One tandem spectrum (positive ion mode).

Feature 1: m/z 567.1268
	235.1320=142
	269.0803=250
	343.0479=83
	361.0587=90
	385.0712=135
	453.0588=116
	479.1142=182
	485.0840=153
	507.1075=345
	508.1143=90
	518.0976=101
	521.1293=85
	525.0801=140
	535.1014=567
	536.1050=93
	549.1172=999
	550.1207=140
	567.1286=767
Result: Likely formula C32H22O10 ([M+H]+, ion C32H23O10+). (p = 0.94). Elutes at 348 s.
Possible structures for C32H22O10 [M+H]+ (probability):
  0.07 COc1cc(O)c2c(O)c3c(c(-c4c(OC)cc5c(c4O)C(=O)c4c(O)cc(C)cc4C5=O)c2c1)C(=O)C(C)=CC3=O
  0.06 7,7'-Biphyscion, COc1cc2c(c(O)c1-c1c(OC)cc3c(c1O)C(=O)c1c(O)cc(C)cc1C3=O)C(=O)c1c(O)cc(C)cc1C2=O
  0.04 Alterporriol R, COc1cc(O)c2c(c1)C(=O)c1cc(C)c(O)c(-c3c(OC)cc(O)c4c3C(=O)c3cc(C)c(O)cc3C4=O)c1C2=O
  0.04 Alterporriol Q, COc1cc(O)c2c(c1)C(=O)c1cc(C)c(O)c(-c3c(OC)cc4c(c3O)C(=O)c3cc(O)c(C)cc3C4=O)c1C2=O
  0.04 Floribundone 1, COc1cc2c(c(O)c1-c1c(OC)cc(O)c3c1C(=O)c1cc(C)cc(O)c1C3=O)C(=O)c1c(O)cc(C)cc1C2=O
  0.75 not listed
Peak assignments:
  269.0803 C16H13O4+
  385.0712 C23H13O6+
  507.1075 C30H19O8+ (loss of C2H4O2)
  518.0976 C31H18O8+•
  525.0801 C29H17O10+ (loss of C3H6)
  535.1014 C31H19O9+ (loss of CH4O)
  549.1172 C32H21O9+ (loss of H2O)
  567.1286 precursor

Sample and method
Sample origin: Alternaria
Mass spectrometer: Q Exactive
Study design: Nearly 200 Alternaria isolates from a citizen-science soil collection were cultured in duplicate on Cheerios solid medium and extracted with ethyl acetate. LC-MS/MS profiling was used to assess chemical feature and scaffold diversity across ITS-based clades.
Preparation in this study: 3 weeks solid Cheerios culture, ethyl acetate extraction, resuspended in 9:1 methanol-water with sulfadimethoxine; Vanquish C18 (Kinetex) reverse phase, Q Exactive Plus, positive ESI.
This injection: material: fungal culture extract; time: 3 weeks; method: C18 reverse phase, positive ESI, Q Exactive; extract: ethyl acetate
Data set: Chemical and Genetic Fungal Diversity
Tags: LCMS, ALTERNARIA
Repository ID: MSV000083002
